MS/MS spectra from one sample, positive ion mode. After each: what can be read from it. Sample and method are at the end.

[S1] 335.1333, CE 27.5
large (above 30% of base peak): 145.0858 [C7H13O3+] / 71.0499 [C4H7O+] | medium (10-30%): 127.0754 [C7H11O2+] / 85.0654 [C5H9O+] / 69.0342 [C4H5O+] | small (below 10%): 113.0599 [C6H9O2+] / 85.0290 [C4H5O2+] / 131.0703 [C6H11O3+] / 127.0390 [C6H7O3+] / 97.0288 [C5H5O2+] / 174.0549 / 81.0341 [C5H5O+] / 67.0549 [C5H7+] / 95.0496 [C6H7O+] / 109.0287 [C6H5O2+] / 155.0701 / 99.0444 / 317.1138 / 146.0891 / 173.1325 / 145.0496 / 190.0496
ID: Ion formula C14H23O9+; adduct and structure open.

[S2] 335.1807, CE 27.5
large (above 30% of base peak): 85.0289 [C4H5O2+] / 318.1543 [C14H24NO7+] / 156.1018 [C8H14NO2+] / 191.0226 / 173.0121 / 215.0223 / 97.0288 [C5H5O2+] | medium (10-30%): 198.1123 [C10H16NO3+] / 138.0910 [C8H12NO+] / 145.0493 [C6H9O4+] / 56.9655 / 69.0342 [C4H5O+] / 127.0392 [C6H7O3+] / 79.0548 [C6H7+] / 180.1016 [C10H14NO2+] / 233.0332 / 98.9756 / 93.0704 [C7H9+] / 162.0913 [C10H12NO+] / 123.0552 [C6H7N2O+] / 109.0286 [C6H5O2+] / 61.0291 [C2H5O2+] / 155.0012 / 121.0648 [C8H9O+] | small (below 10%): 120.0807 [C8H10N+] / 60.0451 [C2H6NO+] / 81.0340 [C5H5O+] / 96.0811 [C6H10N+] / 95.0858 [C7H11+] / 221.0289 / 230.1175 / 84.0447 [C4H6NO+] / 98.9844 / 115.0390 [C5H7O3+] / 260.0920 / 99.0443 [C5H7O2+]
ID: Ion formula C14H27N2O7+; adduct and structure open.

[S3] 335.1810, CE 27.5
large (above 30% of base peak): 156.1018 [C8H14NO2+] / 138.0912 [C8H12NO+] | medium (10-30%): 79.0548 [C6H7+] / 96.0811 [C6H10N+] / 60.0452 [C2H6NO+] / 93.0702 [C7H9+] / 318.1546 [C14H24NO7+] / 95.0859 [C7H11+] / 121.0651 [C8H9O+] | small (below 10%): 85.0288 [C4H5O2+] / 120.0809 / 198.1119 / 69.0342 / 97.0288 / 174.0577 / 95.0496 / 162.0913 / 156.0479 / 139.0750 / 67.0549 / 91.0550 / 84.0449 / 157.1049 / 123.0555
ID: Tentative composition C14H27N2O7+.

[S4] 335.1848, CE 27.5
large (above 30% of base peak): 115.0391 [C5H7O3+] / 97.0288 [C5H5O2+] / 161.1323 [C12H17+] / 69.0342 [C4H5O+] / 119.0856 [C9H11+] / 335.1848 [C19H27O5+ (precursor)] | medium (10-30%): 187.0599 [C8H11O5+] / 105.0701 [C8H9+] / 91.0546 [C7H7+] / 185.1322 [C14H17+] / 203.1427 [C14H19O+] / 133.1011 [C10H13+] / 175.1479 [C13H19+] / 93.0704 [C7H9+] / 79.0548 [C6H7+] / 81.0704 [C6H9+] | small (below 10%): 221.1532 [C14H21O2+] / 107.0858 [C8H11+] / 67.0549 [C5H7+] / 273.2612 / 159.1167 [C12H15+] / 95.0860 [C7H11+] / 143.0855 [C11H11+] / 70.0658 / 117.0700 [C9H9+] / 131.0857 [C10H11+] / 135.1167 [C10H15+] / 55.0185 [C3H3O+] / 157.1008 [C12H13+] / 129.0698 / 147.1175 / 175.1116 / 69.0704 / 55.0549 / 162.1357 / 95.0495
ID: Ion formula C19H27O5+; adduct and structure open.

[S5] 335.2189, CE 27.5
large (above 30% of base peak): 335.2183 [C18H32NaO4+ (precursor)] / 67.0549 [C5H7+] / 81.0704 [C6H9+] | medium (10-30%): 95.0859 [C7H11+] / 93.0703 [C7H9+] / 79.0548 [C6H7+] / 107.0857 [C8H11+] / 109.1014 [C8H13+] | small (below 10%): 91.0546 [C7H7+] / 55.0551 [C4H7+] / 57.0343 [C3H5O+] / 121.1012 [C9H13+] / 69.0706 [C5H9+] / 105.0700 [C8H9+] / 135.1166 [C10H15+] / 119.0855 [C9H11+] / 133.1011 [C10H13+] / 131.0855 [C10H11+] / 261.2216 [C18H29O+] / 149.1322 [C11H17+] / 83.0861 [C6H11+] / 123.1170 [C9H15+] / 145.1010 [C11H13+] / 243.2106 [C18H27+] / 165.1276 [C11H17O+] / 147.1165 [C11H15+] / 95.0495 [C6H7O+] / 161.1321 [C12H17+] / 173.1323 [C13H17+] / 195.0990 [C9H16NaO3+] / 117.0699 [C9H9+] / 72.0451 / 159.1168 [C12H15+] / 166.1310 / 65.0392 [C5H5+] / 97.0651 [C6H9O+]
ID: C18H32NaO4+; most likely C18H32O4 as [M+Na]+. No structure assigned.

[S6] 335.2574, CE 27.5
large (above 30% of base peak): 335.2574 [C21H35O3+ (precursor)] / 81.0704 [C6H9+] / 67.0549 [C5H7+] / 95.0859 [C7H11+] / 93.0703 [C7H9+] / 79.0548 [C6H7+] / 107.0858 [C8H11+] / 109.1014 [C8H13+] | medium (10-30%): 57.0343 [C3H5O+] / 121.1012 [C9H13+] / 91.0546 [C7H7+] / 135.1166 [C10H15+] / 55.0550 [C4H7+] / 261.2207 [C18H29O+] / 105.0702 [C8H9+] / 69.0706 [C5H9+] / 119.0855 [C9H11+] / 149.1324 [C11H17+] / 131.0855 [C10H11+] / 243.2105 [C18H27+] / 133.1009 [C10H13+] / 123.1167 [C9H15+] / 145.1010 [C11H13+] | small (below 10%): 147.1165 [C11H15+] / 83.0862 [C6H11+] / 161.1323 [C12H17+] / 159.1171 [C12H15+] / 173.1322 [C13H17+] / 117.0698 [C9H9+] / 163.1483 [C12H19+] / 95.0495 [C6H7O+] / 187.1479 [C14H19+] / 97.1015 [C7H13+] / 65.0392 [C5H5+] / 175.1481 / 137.1323
ID: Ion formula C21H35O3+; adduct and structure open.

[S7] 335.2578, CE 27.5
large (above 30% of base peak): 335.2577 [C21H35O3+ (precursor)] / 67.0550 [C5H7+] / 81.0705 [C6H9+] / 95.0859 [C7H11+] / 93.0703 [C7H9+] / 79.0548 [C6H7+] / 109.1014 [C8H13+] | medium (10-30%): 107.0858 [C8H11+] / 57.0343 [C3H5O+] / 91.0547 [C7H7+] / 121.1012 [C9H13+] / 55.0551 [C4H7+] / 105.0701 [C8H9+] / 69.0706 [C5H9+] / 135.1167 [C10H15+] / 119.0858 [C9H11+] / 131.0856 [C10H11+] / 133.1011 [C10H13+] / 261.2214 [C18H29O+] / 149.1324 [C11H17+] / 145.1010 [C11H13+] | small (below 10%): 83.0861 [C6H11+] / 123.1169 [C9H15+] / 173.1325 [C13H17+] / 243.2106 [C18H27+] / 147.1167 [C11H15+] / 161.1323 [C12H17+] / 95.0496 [C6H7O+] / 159.1169 [C12H15+] / 317.2459 / 117.0697 [C9H9+] / 187.1483 [C14H19+] / 57.0706 [C4H9+] / 137.1324 [C10H17+] / 163.1481 [C12H19+] / 71.0498
ID: Ion formula C21H35O3+; adduct and structure open.

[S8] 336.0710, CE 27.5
large (above 30% of base peak): 190.0496 [C10H8NO3+] / 193.0367 [C9H7NO4+•] | small (below 10%): 175.0261 / 165.0419 / 191.0530 / 119.0365
ID: Level 4: C15H14NO8+.

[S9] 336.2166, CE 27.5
large (above 30% of base peak): 106.0501 [C3H8NO3+] / 60.0452 [C2H6NO+] / 133.1011 [C10H13+] / 231.1740 [C16H23O+] / 147.1168 [C11H15+] / 213.1635 [C16H21+] / 105.0703 [C8H9+] / 119.0857 [C9H11+] / 91.0547 [C7H7+] | medium (10-30%): 93.0704 [C7H9+] / 79.0549 [C6H7+] / 81.0704 [C6H9+] / 145.1011 [C11H13+] / 336.2167 [C19H30NO4+ (precursor)] / 88.0399 [C3H6NO2+] / 171.1169 [C13H15+] / 189.1638 [C14H21+] / 67.0549 [C5H7+] / 131.0853 [C10H11+] / 157.1008 [C12H13+] / 121.1011 [C9H13+] / 107.0860 [C8H11+] | small (below 10%): 135.1166 [C10H15+] / 95.0860 [C7H11+] / 203.1792 [C15H23+] / 159.1166 [C12H15+] / 185.1324 [C14H17+] / 143.0853 [C11H11+] / 129.0700 [C10H9+] / 117.0698 [C9H9+] / 55.0550 [C4H7+] / 69.0706 [C5H9+] / 161.1327 [C12H17+] / 109.1012 [C8H13+] / 85.0652 [C5H9O+] / 172.0603
ID: C19H30NO4+; most likely C19H29NO4 as [M+H]+. No structure assigned.

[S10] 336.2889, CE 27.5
large (above 30% of base peak): 277.2159 [C18H29O2+] / 336.2894 [C21H38NO2+ (precursor)] / 67.0549 [C5H7+] / 79.0548 [C6H7+] | medium (10-30%): 81.0705 [C6H9+] / 93.0704 [C7H9+] / 95.0859 [C7H11+] / 55.0551 [C4H7+] / 91.0547 [C7H7+] / 107.0857 [C8H11+] / 99.0445 [C5H7O2+] / 69.0706 [C5H9+] / 121.1011 [C9H13+] | small (below 10%): 105.0702 [C8H9+] / 109.1017 [C8H13+] / 119.0856 [C9H11+] / 73.0291 [C3H5O2+] / 133.1014 [C10H13+] / 95.0497 [C6H7O+] / 131.0858 [C10H11+] / 80.9484 / 278.2186 / 83.0862 / 288.9219 / 55.0185 / 135.1170 / 145.1015 / 71.0497 / 97.1017 / 109.0652 / 53.0394 / 65.0391 / 316.9334 / 117.0701 / 147.1174 / 193.0179
ID: C21H38NO2+; most likely C21H38NO2 as [M]+. No structure assigned.

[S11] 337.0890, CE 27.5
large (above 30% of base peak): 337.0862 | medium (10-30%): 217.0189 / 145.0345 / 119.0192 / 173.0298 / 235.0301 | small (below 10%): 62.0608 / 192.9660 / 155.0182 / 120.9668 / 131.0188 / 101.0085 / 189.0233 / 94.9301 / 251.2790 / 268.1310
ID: Not annotated.

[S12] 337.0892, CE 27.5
large (above 30% of base peak): 337.0888 [C14H18NaO8+ (precursor)] | medium (10-30%): 185.0420 [C6H10NaO5+] | small (below 10%): 175.0365 [C8H8NaO3+] / 136.0757 / 137.0596 [C8H9O2+] / 305.0825 / 85.0288 [C4H5O2+] / 91.0547 [C7H7+] / 161.0588 / 234.0681 / 277.0832 / 131.0490 [C9H7O+] / 151.0388 [C8H7O3+] / 174.0548 / 69.0342 [C4H5O+] / 108.9452 / 206.0742 / 256.8420 / 50.0345 / 57.0228 / 68.9930 / 131.0848
ID: C14H18NaO8+; most likely C14H18O8 as [M+Na]+. No structure assigned.

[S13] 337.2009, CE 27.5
large (above 30% of base peak): 81.0705 [C6H9+] / 67.0550 [C5H7+] / 149.0961 [C10H13O+] / 95.0861 [C7H11+] / 55.0551 [C4H7+] / 69.0707 [C5H9+] / 79.0549 [C6H7+] / 57.0343 [C3H5O+] | medium (10-30%): 91.0547 [C7H7+] / 133.1012 [C10H13+] / 83.0862 [C6H11+] / 93.0704 [C7H9+] / 109.1015 [C8H13+] / 111.0809 [C7H11O+] / 57.0707 [C4H9+] / 85.0655 [C5H9O+] / 109.0651 [C7H9O+] / 153.0911 [C9H13O2+] / 107.0858 [C8H11+] / 171.1020 [C9H15O3+] / 69.0344 [C4H5O+] / 127.0752 [C7H11O2+] / 73.0293 [C3H5O2+] / 121.1014 [C9H13+] / 74.0972 / 105.0705 [C8H9+] / 71.0499 [C4H7O+] / 97.0654 [C6H9O+] | small (below 10%): 97.1018 [C7H13+] / 119.0862 [C9H11+] / 123.1171 [C9H15+] / 99.0446 [C5H7O2+] / 83.0498 [C5H7O+] / 99.0811 [C6H11O+] / 55.0187 [C3H3O+] / 147.1171 [C11H15+]
ID: C19H29O5+; most likely C19H28O5 as [M+H]+. No structure assigned.

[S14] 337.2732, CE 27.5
large (above 30% of base peak): 337.2731 [C21H37O3+ (precursor)] / 67.0550 [C5H7+] / 81.0705 [C6H9+] / 95.0859 [C7H11+] / 69.0706 [C5H9+] / 55.0550 [C4H7+] | medium (10-30%): 57.0343 [C3H5O+] / 83.0861 [C6H11+] / 79.0548 [C6H7+] / 109.1014 [C8H13+] / 93.0703 [C7H9+] / 91.0546 [C7H7+] / 97.1016 [C7H13+] / 121.1014 [C9H13+] / 107.0858 [C8H11+] / 123.1170 [C9H15+] | small (below 10%): 105.0702 [C8H9+] / 133.1012 [C10H13+] / 119.0857 [C9H11+] / 57.0707 [C4H9+] / 135.1167 [C10H15+] / 147.1166 [C11H15+] / 137.1323 [C10H17+] / 97.0652 [C6H9O+] / 161.1328 [C12H17+] / 263.2367 [C18H31O+] / 149.1322 [C11H17+] / 175.1477 [C13H19+] / 85.0653 / 65.0392 / 163.1480 / 111.0806 / 99.0807 / 111.1171 / 125.0962 / 71.0862
ID: Ion formula C21H37O3+; adduct and structure open.

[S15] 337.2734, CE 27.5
large (above 30% of base peak): 337.2732 [C21H37O3+ (precursor)] / 81.0705 [C6H9+] / 67.0550 [C5H7+] / 95.0860 [C7H11+] / 69.0706 [C5H9+] / 55.0551 [C4H7+] | medium (10-30%): 79.0549 [C6H7+] / 57.0343 [C3H5O+] / 83.0861 [C6H11+] / 109.1015 [C8H13+] / 93.0703 [C7H9+] / 91.0547 [C7H7+] / 107.0860 [C8H11+] / 97.1015 [C7H13+] / 105.0701 [C8H9+] / 121.1013 [C9H13+] / 123.1171 [C9H15+] | small (below 10%): 119.0856 [C9H11+] / 133.1011 [C10H13+] / 57.0707 [C4H9+] / 135.1165 [C10H15+] / 147.1165 [C11H15+] / 263.2369 [C18H31O+] / 161.1325 [C12H17+] / 137.1325 [C10H17+] / 245.2267 [C18H29+] / 111.0808 [C7H11O+] / 97.0652 [C6H9O+] / 175.1484 / 65.0393 / 95.0495 / 111.1171 / 151.1478 / 163.1480 / 53.0392 / 149.1325
ID: Ion formula C21H37O3+; adduct and structure open.

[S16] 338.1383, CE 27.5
large (above 30% of base peak): 293.1165 [C19H17O3+] / 262.0986 [C18H14O2+•] / 310.1430 [C19H20NO3+] / 278.0927 / 247.0753 [C17H11O2+] | medium (10-30%): 263.0696 [C17H11O3+] / 235.0749 [C16H11O2+] / 219.0802 [C16H11O+] | small (below 10%): 207.0802 [C15H11O+] / 295.1318 / 294.1195 / 247.0988 / 263.0981 / 338.1374 [C20H20NO4+ (precursor)] / 249.0907 [C17H13O2+] / 250.0987 / 278.1180 [C18H16NO2+] / 281.1166 / 320.1272 / 218.0731 / 280.1104 / 204.0802 / 264.1172 / 248.0780 / 268.1090 / 274.9734 / 237.0916 / 311.1469 / 279.0964 / 220.0758
ID: Ion formula C20H20NO4+; adduct and structure open.

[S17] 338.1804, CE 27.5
large (above 30% of base peak): 141.0908 [C8H13O2+] / 97.0652 [C6H9O+] | medium (10-30%): 123.0806 [C8H11O+] / 95.0860 [C7H11+] / 81.0704 [C6H9+] / 159.1017 [C8H15O3+] / 177.0550 [C10H9O3+] | small (below 10%): 110.0717 / 85.0289 [C4H5O2+] / 293.1169 / 79.0548 [C6H7+] / 113.0962 [C7H13O+] / 69.0341 [C4H5O+] / 303.1344 / 55.0187 [C3H3O+] / 110.0604 / 67.0550 [C5H7+] / 152.0712 [C8H10NO2+] / 105.0706 / 138.0547 / 322.1347 / 70.0659 / 180.0657 / 279.1581 / 119.0862 / 162.0549 / 262.0984 / 95.0493 / 145.0282 / 67.0945 / 85.0640 / 98.0685 / 125.9831 / 136.0762 / 105.1082
ID: C14H28NO8+; most likely C14H24O8 as [M+NH4]+. No structure assigned.

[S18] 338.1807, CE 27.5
large (above 30% of base peak): 85.0289 [C4H5O2+] / 113.0963 [C7H13O+] / 95.0860 [C7H11+] / 145.0493 [C6H9O4+] / 190.0496 / 109.0286 [C6H5O2+] | medium (10-30%): 97.0288 [C5H5O2+] / 69.0342 [C4H5O+] / 159.1017 [C8H15O3+] / 127.0389 [C6H7O3+] / 81.0340 [C5H5O+] / 61.0292 [C2H5O2+] / 193.0370 / 293.0811 / 71.0498 [C4H7O+] | small (below 10%): 57.0344 [C3H5O+] / 303.0493 / 91.0394 [C3H7O3+] / 192.0289 / 69.0705 [C5H9+] / 67.0549 [C5H7+] / 99.0443 [C5H7O2+] / 55.0186 [C3H3O+] / 163.0601 [C6H11O5+] / 93.0700 [C7H9+] / 53.0393 [C4H5+] / 129.0698 [C10H9+] / 306.1693 / 87.0445 [C4H7O2+] / 81.0704 [C6H9+] / 124.0759 / 73.0293 / 79.0548 / 91.0547 / 293.1129 / 310.1087
ID: C14H28NO8+; most likely C14H24O8 as [M+NH4]+. No structure assigned.

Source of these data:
Source given for the study: Clematis chinensis
Mass spectrometer: Q Exactive
Title: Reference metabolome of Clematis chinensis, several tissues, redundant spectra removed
